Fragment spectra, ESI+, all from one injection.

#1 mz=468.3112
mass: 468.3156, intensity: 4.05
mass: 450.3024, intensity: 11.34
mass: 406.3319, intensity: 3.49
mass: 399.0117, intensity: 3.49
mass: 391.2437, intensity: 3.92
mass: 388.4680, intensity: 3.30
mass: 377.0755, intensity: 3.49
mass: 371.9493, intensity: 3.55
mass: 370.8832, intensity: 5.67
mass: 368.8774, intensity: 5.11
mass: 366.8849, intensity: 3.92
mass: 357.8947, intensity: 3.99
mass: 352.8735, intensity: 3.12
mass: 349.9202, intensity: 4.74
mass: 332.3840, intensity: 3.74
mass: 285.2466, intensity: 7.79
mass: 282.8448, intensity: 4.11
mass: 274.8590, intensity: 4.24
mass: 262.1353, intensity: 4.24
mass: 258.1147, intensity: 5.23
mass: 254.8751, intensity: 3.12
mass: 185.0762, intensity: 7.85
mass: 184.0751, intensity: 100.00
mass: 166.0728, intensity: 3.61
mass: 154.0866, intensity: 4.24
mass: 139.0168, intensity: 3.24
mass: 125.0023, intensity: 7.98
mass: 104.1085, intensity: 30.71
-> LPC 14:0, C22H46NO7P, [M+H]+; lysophosphatidylcholine by its class-specific fragments. Retention 5.7 min.
Assigned peaks: 154.0866 = C8H12NO2+ | 184.0751 = C5H15NO4P+ | 450.3024 = C22H45NO6P+ (loss of H2O) | 468.3156 = precursor

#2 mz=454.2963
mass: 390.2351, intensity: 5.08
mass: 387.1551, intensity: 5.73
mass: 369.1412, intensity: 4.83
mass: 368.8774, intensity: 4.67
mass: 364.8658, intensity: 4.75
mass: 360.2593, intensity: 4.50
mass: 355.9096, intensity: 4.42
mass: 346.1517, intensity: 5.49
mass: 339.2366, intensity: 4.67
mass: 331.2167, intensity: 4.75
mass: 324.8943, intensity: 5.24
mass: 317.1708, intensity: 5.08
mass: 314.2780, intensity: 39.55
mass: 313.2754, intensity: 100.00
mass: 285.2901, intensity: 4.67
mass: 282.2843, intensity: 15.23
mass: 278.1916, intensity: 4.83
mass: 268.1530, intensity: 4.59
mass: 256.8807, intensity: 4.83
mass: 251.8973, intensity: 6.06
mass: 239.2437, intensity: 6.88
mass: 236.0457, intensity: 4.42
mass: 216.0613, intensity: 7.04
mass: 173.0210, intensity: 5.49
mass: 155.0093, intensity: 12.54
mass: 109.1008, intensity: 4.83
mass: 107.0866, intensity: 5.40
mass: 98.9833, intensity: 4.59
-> lysophosphatidylethanolamine; LPE 16:0; C21H44NO7P; [M+H]+. The spectrum gives chain length, not branching or attachment site. Retention 6.2 min.
Assigned peaks: 107.0866 = C8H11+ | 109.1008 = C8H13+ | 173.0210 = C3H10O6P+ | 313.2754 = C19H37O3+

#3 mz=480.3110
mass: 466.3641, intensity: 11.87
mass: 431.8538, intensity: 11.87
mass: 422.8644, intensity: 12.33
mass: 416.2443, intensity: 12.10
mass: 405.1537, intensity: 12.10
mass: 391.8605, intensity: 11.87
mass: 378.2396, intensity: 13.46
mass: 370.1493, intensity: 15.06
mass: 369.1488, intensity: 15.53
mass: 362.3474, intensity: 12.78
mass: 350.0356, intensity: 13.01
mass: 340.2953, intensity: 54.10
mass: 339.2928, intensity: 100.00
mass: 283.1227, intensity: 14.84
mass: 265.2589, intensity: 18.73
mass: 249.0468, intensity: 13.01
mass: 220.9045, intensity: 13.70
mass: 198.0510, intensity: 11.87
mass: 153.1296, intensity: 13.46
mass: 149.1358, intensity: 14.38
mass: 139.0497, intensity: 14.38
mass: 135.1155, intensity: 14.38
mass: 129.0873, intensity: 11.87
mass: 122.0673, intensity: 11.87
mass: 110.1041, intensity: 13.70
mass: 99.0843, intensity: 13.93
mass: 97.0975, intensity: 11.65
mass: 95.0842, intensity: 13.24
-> [M+H]+ of LPE 18:1, C23H46NO7P (rule-based lipid annotation). The chain is known only by its carbons and double bonds. Retention 6.2 min.
Assigned peaks: 339.2928 = C21H39O3+

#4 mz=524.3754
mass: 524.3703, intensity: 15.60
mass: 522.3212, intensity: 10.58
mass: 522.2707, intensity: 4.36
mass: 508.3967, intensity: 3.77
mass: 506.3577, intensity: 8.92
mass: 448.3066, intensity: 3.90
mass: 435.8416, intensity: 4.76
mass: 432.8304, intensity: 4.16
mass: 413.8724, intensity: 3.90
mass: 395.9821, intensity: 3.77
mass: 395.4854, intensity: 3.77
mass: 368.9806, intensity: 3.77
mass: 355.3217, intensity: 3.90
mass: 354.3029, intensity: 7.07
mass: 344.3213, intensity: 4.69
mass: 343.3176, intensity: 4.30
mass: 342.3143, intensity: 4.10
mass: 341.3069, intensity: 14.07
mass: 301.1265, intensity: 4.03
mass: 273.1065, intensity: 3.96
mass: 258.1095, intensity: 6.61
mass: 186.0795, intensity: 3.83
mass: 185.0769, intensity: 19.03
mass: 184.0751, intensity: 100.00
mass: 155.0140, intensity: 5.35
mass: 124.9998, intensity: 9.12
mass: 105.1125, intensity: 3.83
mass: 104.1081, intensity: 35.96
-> [M+H]+ of LPC 18:0, C26H54NO7P (rule-based lipid annotation). Retention 6.9 min.
Assigned peaks: 104.1081 = C5H14NO+ | 124.9998 = C2H6O4P+ | 184.0751 = C5H15NO4P+ | 341.3069 = C21H41O3+ | 354.3029 = C21H40NO3+ | 524.3703 = precursor

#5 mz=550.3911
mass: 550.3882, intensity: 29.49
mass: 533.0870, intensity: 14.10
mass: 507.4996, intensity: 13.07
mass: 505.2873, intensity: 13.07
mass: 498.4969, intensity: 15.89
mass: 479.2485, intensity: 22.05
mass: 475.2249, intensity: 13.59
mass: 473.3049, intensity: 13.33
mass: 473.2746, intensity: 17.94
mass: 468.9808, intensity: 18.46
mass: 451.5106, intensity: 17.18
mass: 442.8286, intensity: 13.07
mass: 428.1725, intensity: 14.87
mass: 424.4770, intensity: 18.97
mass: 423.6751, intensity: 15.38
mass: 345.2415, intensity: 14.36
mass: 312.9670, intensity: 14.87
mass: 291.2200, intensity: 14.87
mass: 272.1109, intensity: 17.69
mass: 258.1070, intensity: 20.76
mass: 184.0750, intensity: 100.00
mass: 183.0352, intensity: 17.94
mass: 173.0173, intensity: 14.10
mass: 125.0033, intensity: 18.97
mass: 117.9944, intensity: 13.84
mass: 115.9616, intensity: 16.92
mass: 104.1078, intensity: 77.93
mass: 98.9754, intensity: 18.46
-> LPC 20:1, C28H56NO7P, [M+H]+; lysophosphatidylcholine by its class-specific fragments. The chain is known only by its carbons and double bonds. Retention 7.0 min.
Assigned peaks: 104.1078 = C5H14NO+ | 184.0750 = C5H15NO4P+ | 291.2200 = C18H29NO2+• | 473.3049 = C25H46O6P+ (loss of C3H11NO) | 550.3882 = precursor

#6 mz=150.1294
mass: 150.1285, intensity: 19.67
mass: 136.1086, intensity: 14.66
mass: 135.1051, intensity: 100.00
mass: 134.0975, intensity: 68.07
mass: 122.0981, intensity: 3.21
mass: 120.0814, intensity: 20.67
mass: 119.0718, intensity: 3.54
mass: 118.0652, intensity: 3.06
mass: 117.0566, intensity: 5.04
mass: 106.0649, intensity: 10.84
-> Composition C10H16N+; not identified further. Likely class: Pyridines and derivatives. Estimated probability 1.00. Retention 7.2 min.
Assigned peaks: 106.0649 = C7H8N+ (loss of C3H8) | 120.0814 = C8H10N+ (loss of C2H6) | 134.0975 = C9H12N+ (loss of CH4) | 135.1051 = C9H13N+• | 150.1285 = precursor

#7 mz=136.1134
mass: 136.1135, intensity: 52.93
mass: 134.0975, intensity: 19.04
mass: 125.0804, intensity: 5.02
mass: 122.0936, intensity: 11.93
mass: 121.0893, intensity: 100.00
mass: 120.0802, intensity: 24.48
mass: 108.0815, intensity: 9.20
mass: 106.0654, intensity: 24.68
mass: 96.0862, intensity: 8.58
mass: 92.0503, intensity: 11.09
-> Composition C9H14N+; not identified further. Likely class: Pyridines and derivatives. Estimated probability 1.00. Retention 9.0 min.
Assigned peaks: 92.0503 = C6H6N+ (loss of C3H8) | 106.0654 = C7H8N+ (loss of C2H6) | 108.0815 = C7H10N+ (loss of C2H4) | 121.0893 = C8H11N+• | 136.1135 = precursor

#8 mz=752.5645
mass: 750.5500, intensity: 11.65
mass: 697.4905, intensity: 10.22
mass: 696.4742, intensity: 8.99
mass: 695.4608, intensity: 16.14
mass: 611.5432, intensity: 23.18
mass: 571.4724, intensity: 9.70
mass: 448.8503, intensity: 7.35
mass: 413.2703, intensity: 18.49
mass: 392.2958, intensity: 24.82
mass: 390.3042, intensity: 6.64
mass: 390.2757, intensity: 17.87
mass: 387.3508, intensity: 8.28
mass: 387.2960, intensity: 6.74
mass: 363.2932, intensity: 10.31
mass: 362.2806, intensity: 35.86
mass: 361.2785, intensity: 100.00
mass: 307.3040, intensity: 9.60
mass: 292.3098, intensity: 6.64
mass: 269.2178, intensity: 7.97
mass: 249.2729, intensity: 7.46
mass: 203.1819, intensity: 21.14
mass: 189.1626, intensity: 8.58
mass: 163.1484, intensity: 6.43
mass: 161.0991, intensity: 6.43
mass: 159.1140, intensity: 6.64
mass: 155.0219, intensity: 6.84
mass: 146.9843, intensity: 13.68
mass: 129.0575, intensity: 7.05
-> Composition C43H79NO7P+; not identified further. Likely class: Glycerophospholipids. Estimated probability 1.00. Retention 9.3 min.
Assigned peaks: 146.9843 = C4H4O4P+ | 163.1484 = C12H19+ | 361.2785 = C26H35N+• | 390.3042 = C24H40NO3+ | 571.4724 = C37H63O4+ | 611.5432 = C41H71O3+

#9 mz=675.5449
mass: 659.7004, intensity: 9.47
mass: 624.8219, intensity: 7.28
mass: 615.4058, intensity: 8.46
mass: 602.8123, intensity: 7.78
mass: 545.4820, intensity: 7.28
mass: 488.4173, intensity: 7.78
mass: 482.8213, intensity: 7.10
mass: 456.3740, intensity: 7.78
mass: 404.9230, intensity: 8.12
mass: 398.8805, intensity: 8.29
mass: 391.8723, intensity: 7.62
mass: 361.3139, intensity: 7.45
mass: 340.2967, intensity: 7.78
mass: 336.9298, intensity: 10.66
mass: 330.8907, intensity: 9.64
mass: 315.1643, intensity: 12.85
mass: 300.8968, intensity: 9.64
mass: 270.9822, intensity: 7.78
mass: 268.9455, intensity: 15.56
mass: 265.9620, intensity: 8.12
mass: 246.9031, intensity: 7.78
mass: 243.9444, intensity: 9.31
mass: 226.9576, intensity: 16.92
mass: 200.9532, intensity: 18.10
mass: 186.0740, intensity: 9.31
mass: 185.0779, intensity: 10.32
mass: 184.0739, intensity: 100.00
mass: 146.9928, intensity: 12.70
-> Fragments are those of a sphingomyelin. Mass fits SM 32:1;O2, C37H75N2O6P, as [M+H]+. Sum composition; the individual chains are not resolved. Retention 9.6 min.
Assigned peaks: 184.0739 = C5H15NO4P+ | 361.3139 = C24H41O2+

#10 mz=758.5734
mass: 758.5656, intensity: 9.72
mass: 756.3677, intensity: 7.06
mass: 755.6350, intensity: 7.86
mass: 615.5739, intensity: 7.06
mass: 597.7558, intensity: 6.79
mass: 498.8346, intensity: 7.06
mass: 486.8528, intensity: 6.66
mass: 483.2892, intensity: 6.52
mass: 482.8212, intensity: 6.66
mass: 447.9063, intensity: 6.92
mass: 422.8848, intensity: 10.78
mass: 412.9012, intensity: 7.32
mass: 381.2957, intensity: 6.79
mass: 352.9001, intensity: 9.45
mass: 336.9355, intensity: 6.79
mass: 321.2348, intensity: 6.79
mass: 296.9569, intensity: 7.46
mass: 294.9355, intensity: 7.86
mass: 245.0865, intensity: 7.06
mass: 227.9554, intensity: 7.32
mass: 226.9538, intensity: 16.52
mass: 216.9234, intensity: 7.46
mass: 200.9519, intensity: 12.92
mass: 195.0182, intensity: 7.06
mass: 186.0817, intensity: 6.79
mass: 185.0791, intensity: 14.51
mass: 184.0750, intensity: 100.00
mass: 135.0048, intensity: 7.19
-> PC 34:2, C42H80NO8P, [M+H]+; phosphatidylcholine by its class-specific fragments. Sum composition; the individual chains are not resolved. Retention 10.4 min.
Assigned peaks: 184.0750 = C5H15NO4P+ | 615.5739 = C41H75O3+ | 758.5656 = precursor

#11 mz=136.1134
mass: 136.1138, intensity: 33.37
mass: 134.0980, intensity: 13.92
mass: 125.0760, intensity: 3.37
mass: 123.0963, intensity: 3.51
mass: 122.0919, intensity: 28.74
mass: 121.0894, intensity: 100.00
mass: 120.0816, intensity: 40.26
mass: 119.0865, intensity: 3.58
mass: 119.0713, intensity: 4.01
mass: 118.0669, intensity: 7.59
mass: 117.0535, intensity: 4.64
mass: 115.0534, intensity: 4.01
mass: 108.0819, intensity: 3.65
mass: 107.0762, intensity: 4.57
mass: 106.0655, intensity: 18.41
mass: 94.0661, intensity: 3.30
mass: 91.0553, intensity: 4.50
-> Composition C9H14N+; not identified further. Likely class: Pyridines and derivatives. Estimated probability 1.00. Retention 10.6 min.
Assigned peaks: 91.0553 = C7H7+ (loss of C2H7N) | 106.0655 = C7H8N+ (loss of C2H6) | 120.0816 = C8H10N+ (loss of CH4) | 121.0894 = C8H11N+• | 136.1138 = precursor

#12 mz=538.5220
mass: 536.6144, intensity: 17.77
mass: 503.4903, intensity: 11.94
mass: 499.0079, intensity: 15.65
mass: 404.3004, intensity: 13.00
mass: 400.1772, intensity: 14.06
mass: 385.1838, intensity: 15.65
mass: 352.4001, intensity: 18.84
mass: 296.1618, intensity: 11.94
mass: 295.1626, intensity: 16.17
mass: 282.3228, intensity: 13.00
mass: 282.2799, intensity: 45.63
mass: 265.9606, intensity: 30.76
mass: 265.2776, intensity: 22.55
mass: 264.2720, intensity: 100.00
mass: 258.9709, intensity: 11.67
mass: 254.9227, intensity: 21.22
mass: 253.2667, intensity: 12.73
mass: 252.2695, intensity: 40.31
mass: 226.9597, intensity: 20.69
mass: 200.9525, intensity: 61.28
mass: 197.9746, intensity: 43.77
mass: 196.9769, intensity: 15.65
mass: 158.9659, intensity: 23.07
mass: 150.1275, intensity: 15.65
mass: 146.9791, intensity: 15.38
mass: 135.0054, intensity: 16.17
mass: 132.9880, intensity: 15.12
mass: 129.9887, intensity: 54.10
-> Cer 18:1;O2/16:0, C34H67NO3, [M+H]+; ceramide by its class-specific fragments. Double-bond positions are not determined. Retention 11.1 min.
Assigned peaks: 150.1275 = C10H16N+ | 252.2695 = C17H34N+ | 282.2799 = C18H36NO+

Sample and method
Organism or sample type: Homo sapiens
Acquired on: maXis
Preparation in this study: Mucus samples analysed by UPLC-MS/MS on a maXis QTOF instrument.
Study design: Mucus samples from cystic fibrosis patients (paired lung and sinus), non-CF sinusitis patients and healthy controls were profiled by LC-MS/MS. The design allows comparing sample site (lung vs sinus) within patients.
Material: lung mucus (sputum)
Project: CF sinusitis samples
